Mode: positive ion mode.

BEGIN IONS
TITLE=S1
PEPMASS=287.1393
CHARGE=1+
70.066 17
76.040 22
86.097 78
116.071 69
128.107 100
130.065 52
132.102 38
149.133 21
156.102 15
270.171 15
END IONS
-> Ion formula C16H19N2O3+; adduct and structure open. Observed at 12.2 min.
Peak formulas, by exact mass: 70.066 = C4H8N+; 76.040 = C2H6NO2+; 86.097 = C5H12N+; 116.071 = C5H10NO2+; 128.107 = C7H14NO+; 130.065 = C9H8N+; 132.102 = C6H14NO2+; 156.102 = C8H14NO2+

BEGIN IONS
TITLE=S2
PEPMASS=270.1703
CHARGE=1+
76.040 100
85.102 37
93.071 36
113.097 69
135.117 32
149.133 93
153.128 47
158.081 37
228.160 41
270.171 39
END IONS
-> Ion formula C14H24NO4+; adduct and structure open. Likely class: Carboxylic acids and derivatives. Observed at 12.2 min.
Peak formulas, by exact mass: 76.040 = C2H6NO2+; 85.102 = C6H13+; 93.071 = C7H9+; 113.097 = C7H13O+; 135.117 = C10H15+; 149.133 = C11H17+; 153.128 = C10H17O+; 158.081 = C7H12NO3+; 228.160 = C12H22NO3+; 270.171 = precursor

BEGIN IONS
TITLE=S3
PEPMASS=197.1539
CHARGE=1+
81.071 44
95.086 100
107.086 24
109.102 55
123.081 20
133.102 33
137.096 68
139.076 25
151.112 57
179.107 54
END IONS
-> Ion formula C12H21O2+; adduct and structure open. Observed at 12.3 min.
Peak formulas, by exact mass: 81.071 = C6H9+; 95.086 = C7H11+; 107.086 = C8H11+; 109.102 = C8H13+; 123.081 = C8H11O+; 133.102 = C10H13+; 137.096 = C9H13O+; 139.076 = C8H11O2+; 151.112 = C10H15O+

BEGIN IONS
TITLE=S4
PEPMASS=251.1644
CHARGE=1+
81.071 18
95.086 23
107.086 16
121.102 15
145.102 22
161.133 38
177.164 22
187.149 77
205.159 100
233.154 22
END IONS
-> Ion formula C15H23O3+; adduct and structure open. Observed at 12.3 min.
Peak formulas, by exact mass: 81.071 = C6H9+; 95.086 = C7H11+; 107.086 = C8H11+; 121.102 = C9H13+; 145.102 = C11H13+; 161.133 = C12H17+; 177.164 = C13H21+; 187.149 = C14H19+; 205.159 = C14H21O+; 233.154 = C15H21O2+

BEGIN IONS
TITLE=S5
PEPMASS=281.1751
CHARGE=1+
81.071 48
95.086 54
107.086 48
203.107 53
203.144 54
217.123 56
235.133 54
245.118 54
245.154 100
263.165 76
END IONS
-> Ion formula C16H25O4+; adduct and structure open. Observed at 12.3 min.
Peak formulas, by exact mass: 81.071 = C6H9+; 95.086 = C7H11+; 107.086 = C8H11+; 203.107 = C13H15O2+; 203.144 = C14H19O+; 217.123 = C14H17O2+; 235.133 = C14H19O3+; 245.154 = C16H21O2+; 263.165 = C16H23O3+

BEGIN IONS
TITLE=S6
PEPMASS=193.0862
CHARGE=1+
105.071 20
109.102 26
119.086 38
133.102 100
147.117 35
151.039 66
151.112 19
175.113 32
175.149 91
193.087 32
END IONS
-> Ion formula C11H13O3+; adduct and structure open. Observed at 12.3 min.
Peak formulas, by exact mass: 105.071 = C8H9+; 109.102 = C8H13+; 119.086 = C9H11+; 151.039 = C8H7O3+; 193.087 = precursor

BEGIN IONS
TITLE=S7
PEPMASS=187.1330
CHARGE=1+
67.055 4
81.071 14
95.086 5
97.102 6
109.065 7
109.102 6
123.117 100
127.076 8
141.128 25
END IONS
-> Level 3: related to the [M+H]+ ion of 3-hydroxy-8-undecenoic acid, CCC=CCCCCC(O)CC(=O)O, with -CH2 (-14.0157 Da). So [M+H]+ of C10H18O3. Suggests one CH2 fewer (demethylated form or lower homolog). The link is tentative. Observed at 12.3 min.
Peak formulas, by exact mass: 67.055 = C5H7+; 81.071 = C6H9+; 95.086 = C7H11+; 97.102 = C7H13+; 109.065 = C7H9O+; 109.102 = C8H13+; 123.117 = C9H15+; 127.076 = C7H11O2+; 141.128 = C9H17O+

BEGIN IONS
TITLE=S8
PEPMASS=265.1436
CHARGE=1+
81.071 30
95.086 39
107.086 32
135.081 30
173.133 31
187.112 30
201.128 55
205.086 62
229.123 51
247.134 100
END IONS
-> Ion formula C15H21O4+; adduct and structure open. Observed at 12.3 min.
Candidates for C15H20O4 [M+H]+, with the chance of each: 5% CC1=CCCC(C)C(=O)CC2=C(C)C(=O)OC2(O)C1; 3% CC1=C2CCC(C)(O)CCC3OC3(C)C=C2OC1=O; 3% Istanbulin A, CC1=C2CC3(C)C(C)CCC(=O)C3CC2(O)OC1=O; 89% something else
Peak formulas, by exact mass: 81.071 = C6H9+; 95.086 = C7H11+; 107.086 = C8H11+; 135.081 = C9H11O+; 173.133 = C13H17+; 187.112 = C13H15O+; 201.128 = C14H17O+; 205.086 = C12H13O3+; 229.123 = C15H17O2+; 247.134 = C15H19O3+

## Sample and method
Species: Mus musculus
MS platform: Q-Exactive
Study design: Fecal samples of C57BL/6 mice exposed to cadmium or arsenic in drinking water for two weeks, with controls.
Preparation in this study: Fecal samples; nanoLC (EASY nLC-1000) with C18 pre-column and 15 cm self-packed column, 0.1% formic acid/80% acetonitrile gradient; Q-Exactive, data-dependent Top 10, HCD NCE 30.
Material: feces
Medium: drinking water
Time: 2 weeks exposure
Method: nanoLC Q-Exactive positive DDA
Strain: C57BL/6
Data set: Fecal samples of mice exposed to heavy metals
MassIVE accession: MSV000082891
